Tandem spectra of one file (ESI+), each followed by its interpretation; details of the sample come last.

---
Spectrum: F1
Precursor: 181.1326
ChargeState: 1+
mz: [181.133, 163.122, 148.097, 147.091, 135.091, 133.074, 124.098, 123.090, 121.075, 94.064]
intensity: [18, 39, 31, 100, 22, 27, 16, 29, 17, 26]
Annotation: Likely formula C10H16N2O ([M+H]+, ion C10H17N2O+). Estimated probability 1.00. Retention time: 0.6 min.
Assigned peaks: m/z 181.133 precursor; m/z 163.122 C10H15N2+ (loss of H2O); m/z 147.091 C9H11N2+ (loss of CH6O); m/z 135.091 C8H11N2+ (loss of C2H6O); m/z 133.074 C8H9N2+ (loss of C2H8O); m/z 123.090 C7H11N2+ (loss of C3H6O); m/z 121.075 C7H9N2+ (loss of C3H8O); m/z 94.064 C6H8N+ (loss of C4H9NO)

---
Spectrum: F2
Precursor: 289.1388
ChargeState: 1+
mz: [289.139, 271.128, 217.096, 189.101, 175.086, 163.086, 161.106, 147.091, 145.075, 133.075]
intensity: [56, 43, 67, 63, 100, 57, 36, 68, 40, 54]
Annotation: Likely formula C12H20N2O6 ([M+H]+, ion C12H21N2O6+). Class: Diazines. Estimated probability 1.00. Retention time: 0.3 min.
Assigned peaks: m/z 289.139 precursor; m/z 271.128 C12H19N2O5+ (loss of H2O); m/z 217.096 C12H13N2O2+ (loss of H8O4); m/z 189.101 C11H13N2O+ (loss of CH8O5); m/z 175.086 C10H11N2O+ (loss of C2H10O5); m/z 163.086 C9H11N2O+ (loss of C3H10O5); m/z 161.106 C10H13N2+ (loss of C2H8O6); m/z 147.091 C9H11N2+ (loss of C3H10O6); m/z 145.075 C9H9N2+ (loss of C3H12O6); m/z 133.075 C8H9N2+ (loss of C4H12O6)
Ranked candidates for C12H20N2O6 [M+H]+: 4-[6-(2,3,4-trihydroxybutyl)pyrazin-2-yl]butane-1,2,3-triol, OCC(O)C(O)Cc1cncc(CC(O)C(O)CO)n1, p=0.09; 4-[5-(2,3,4-trihydroxybutyl)pyrazin-2-yl]butane-1,2,3-triol, OCC(O)C(O)Cc1cnc(CC(O)C(O)CO)cn1 (in silico), p=0.06; not listed, p=0.85

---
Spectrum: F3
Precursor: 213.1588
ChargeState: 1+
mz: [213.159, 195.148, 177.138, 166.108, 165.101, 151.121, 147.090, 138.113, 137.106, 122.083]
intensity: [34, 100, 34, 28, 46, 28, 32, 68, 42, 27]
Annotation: The ion is C11H21N2O2+. Class: Azoles. Estimated probability 0.99. Retention time: 0.6 min.
Assigned peaks: m/z 213.159 precursor; m/z 195.148 C11H19N2O+ (loss of H2O); m/z 177.138 C11H17N2+ (loss of 2 H2O); m/z 165.101 C9H13N2O+ (loss of C2H8O); m/z 151.121 C9H15N2+ (loss of C2H6O2); m/z 147.090 C9H11N2+ (loss of C2H10O2); m/z 137.106 C8H13N2+ (loss of C3H8O2)

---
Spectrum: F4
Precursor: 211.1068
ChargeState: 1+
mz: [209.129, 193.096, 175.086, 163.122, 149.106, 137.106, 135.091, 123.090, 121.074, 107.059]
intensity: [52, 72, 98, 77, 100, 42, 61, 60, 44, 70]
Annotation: Tentative composition C10H15N2O3+. Estimated probability 0.86. Retention time: 0.4 min.
Assigned peaks: m/z 193.096 C10H13N2O2+ (loss of H2O); m/z 175.086 C10H11N2O+ (loss of 2 H2O); m/z 149.106 C9H13N2+ (loss of CH2O3); m/z 137.106 C8H13N2+ (loss of C2H2O3); m/z 135.091 C8H11N2+ (loss of C2H4O3); m/z 123.090 C7H11N2+ (loss of C3H4O3); m/z 121.074 C7H9N2+ (loss of C3H6O3); m/z 107.059 C6H7N2+ (loss of C4H8O3)

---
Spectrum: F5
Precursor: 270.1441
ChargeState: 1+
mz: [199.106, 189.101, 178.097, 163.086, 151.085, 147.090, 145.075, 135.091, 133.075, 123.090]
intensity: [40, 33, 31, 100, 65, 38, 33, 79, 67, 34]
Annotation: Likely formula C12H19N3O4 ([M+H]+, ion C12H20N3O4+). Estimated probability 0.76. Retention time: 0.5 min.
Assigned peaks: m/z 199.106 C9H15N2O3+ (loss of C3H5NO); m/z 189.101 C11H13N2O+ (loss of CH7NO3); m/z 178.097 C9H12N3O+ (loss of C3H8O3); m/z 163.086 C9H11N2O+ (loss of C3H9NO3); m/z 151.085 C8H11N2O+ (loss of C4H9NO3); m/z 147.090 C9H11N2+ (loss of C3H9NO4); m/z 145.075 C9H9N2+ (loss of C3H11NO4); m/z 135.091 C8H11N2+ (loss of C4H9NO4); m/z 133.075 C8H9N2+ (loss of C4H11NO4); m/z 123.090 C7H11N2+ (loss of C5H9NO4)

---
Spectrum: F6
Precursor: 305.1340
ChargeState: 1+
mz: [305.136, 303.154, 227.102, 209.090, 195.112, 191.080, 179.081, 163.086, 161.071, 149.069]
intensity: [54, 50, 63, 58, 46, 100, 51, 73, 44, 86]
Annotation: [M+H]+ of C12H20N2O7. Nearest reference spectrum Deoxyfructosazine, OCC(O)C(O)Cc1cnc(C(O)C(O)C(O)CO)cn1; the fit is partial, so an isomer is as likely. Compound class: Organoheterocyclic compounds / Diazines. Retention time: 0.3 min.
Assigned peaks: m/z 305.136 precursor; m/z 227.102 C10H15N2O4+ (loss of C2H6O3); m/z 209.090 C10H13N2O3+ (loss of C2H8O4); m/z 191.080 C10H11N2O2+ (loss of C2H10O5); m/z 179.081 C9H11N2O2+ (loss of C3H10O5); m/z 163.086 C9H11N2O+ (loss of C3H10O6); m/z 161.071 C9H9N2O+ (loss of C3H12O6); m/z 149.069 C8H9N2O+ (loss of C4H12O6)

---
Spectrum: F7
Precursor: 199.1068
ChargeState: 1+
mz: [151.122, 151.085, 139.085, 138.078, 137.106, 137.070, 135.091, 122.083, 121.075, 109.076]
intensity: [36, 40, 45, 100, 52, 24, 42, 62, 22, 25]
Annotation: Likely formula C9H14N2O3 ([M+H]+, ion C9H15N2O3+). Estimated probability 0.94. Retention time: 0.4 min.
Assigned peaks: m/z 151.085 C8H11N2O+ (loss of CH4O2); m/z 139.085 C7H11N2O+ (loss of C2H4O2); m/z 137.106 C8H13N2+ (loss of CH2O3); m/z 137.070 C7H9N2O+ (loss of C2H6O2); m/z 135.091 C8H11N2+ (loss of CH2O2 + H2O); m/z 121.075 C7H9N2+ (loss of C2H6O3); m/z 109.076 C6H9N2+ (loss of C3H6O3)

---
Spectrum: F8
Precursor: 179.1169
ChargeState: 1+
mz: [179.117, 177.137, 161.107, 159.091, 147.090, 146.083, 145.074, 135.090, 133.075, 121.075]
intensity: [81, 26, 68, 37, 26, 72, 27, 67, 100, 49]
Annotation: The ion is C10H15N2O+. Estimated probability 0.99. Retention time: 0.5 min.
Assigned peaks: m/z 179.117 precursor; m/z 161.107 C10H13N2+ (loss of H2O); m/z 147.090 C9H11N2+ (loss of CH4O); m/z 145.074 C9H9N2+ (loss of CH6O); m/z 135.090 C8H11N2+ (loss of C2H4O); m/z 133.075 C8H9N2+ (loss of C2H6O); m/z 121.075 C7H9N2+ (loss of C3H6O)

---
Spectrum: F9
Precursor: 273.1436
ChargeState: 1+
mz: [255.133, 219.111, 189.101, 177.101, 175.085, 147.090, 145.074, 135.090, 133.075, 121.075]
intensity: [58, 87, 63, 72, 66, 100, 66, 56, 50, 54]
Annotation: Likely formula C12H20N2O5 ([M+H]+, ion C12H21N2O5+). Class: Diazines. Estimated probability 0.99. Retention time: 0.4 min.
Assigned peaks: m/z 255.133 C12H19N2O4+ (loss of H2O); m/z 219.111 C12H15N2O2+ (loss of 3 H2O); m/z 189.101 C11H13N2O+ (loss of CH8O4); m/z 177.101 C10H13N2O+ (loss of C2H8O4); m/z 175.085 C10H11N2O+ (loss of C2H10O4); m/z 147.090 C9H11N2+ (loss of C3H10O5); m/z 145.074 C9H9N2+ (loss of C3H12O5); m/z 135.090 C8H11N2+ (loss of C4H10O5); m/z 133.075 C8H9N2+ (loss of C4H12O5); m/z 121.075 C7H9N2+ (loss of C5H12O5)
Ranked candidates for C12H20N2O5 [M+H]+: 4-[5-(3,4-dihydroxybutyl)pyrazin-2-yl]butane-1,2,3-triol, OCC(O)CCc1cnc(CC(O)C(O)CO)cn1, p=0.18; not listed, p=0.82

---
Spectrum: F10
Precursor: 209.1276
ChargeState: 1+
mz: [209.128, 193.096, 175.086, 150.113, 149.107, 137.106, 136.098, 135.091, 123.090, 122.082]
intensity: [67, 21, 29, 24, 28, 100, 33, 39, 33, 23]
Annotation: The ion is C11H17N2O2+. Estimated probability 0.98. Retention time: 0.4 min.
Assigned peaks: m/z 209.128 precursor; m/z 193.096 C10H13N2O2+ (loss of CH4); m/z 175.086 C10H11N2O+ (loss of CH6O); m/z 149.107 C9H13N2+ (loss of C2H4O2); m/z 137.106 C8H13N2+ (loss of C3H4O2); m/z 135.091 C8H11N2+ (loss of C3H6O2); m/z 123.090 C7H11N2+ (loss of C4H6O2)

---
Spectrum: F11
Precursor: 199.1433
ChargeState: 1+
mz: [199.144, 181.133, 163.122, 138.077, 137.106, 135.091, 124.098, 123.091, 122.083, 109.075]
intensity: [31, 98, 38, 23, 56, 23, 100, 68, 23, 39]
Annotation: The ion is C10H19N2O2+. Estimated probability 0.99. Retention time: 0.4 min.
Assigned peaks: m/z 199.144 precursor; m/z 181.133 C10H17N2O+ (loss of H2O); m/z 163.122 C10H15N2+ (loss of 2 H2O); m/z 137.106 C8H13N2+ (loss of C2H6O2); m/z 135.091 C8H11N2+ (loss of C2H8O2); m/z 123.091 C7H11N2+ (loss of C3H8O2); m/z 109.075 C6H9N2+ (loss of C4H10O2)

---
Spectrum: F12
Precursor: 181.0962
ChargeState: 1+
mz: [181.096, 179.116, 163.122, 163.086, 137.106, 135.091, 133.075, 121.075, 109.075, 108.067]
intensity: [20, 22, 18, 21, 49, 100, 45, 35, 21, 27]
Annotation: The ion is C9H13N2O2+. Estimated probability 1.00. Retention time: 0.5 min.
Assigned peaks: m/z 181.096 precursor; m/z 163.086 C9H11N2O+ (loss of H2O); m/z 137.106 C8H13N2+ (loss of CO2); m/z 135.091 C8H11N2+ (loss of CH2O2); m/z 133.075 C8H9N2+ (loss of CH4O2); m/z 121.075 C7H9N2+ (loss of C2H4O2); m/z 109.075 C6H9N2+ (loss of C3H4O2)

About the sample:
Species: Solanum tuberosum
MS platform: maXis
Preparation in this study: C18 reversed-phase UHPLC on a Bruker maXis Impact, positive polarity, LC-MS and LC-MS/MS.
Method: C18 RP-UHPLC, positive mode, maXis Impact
Project: Food potato 2018
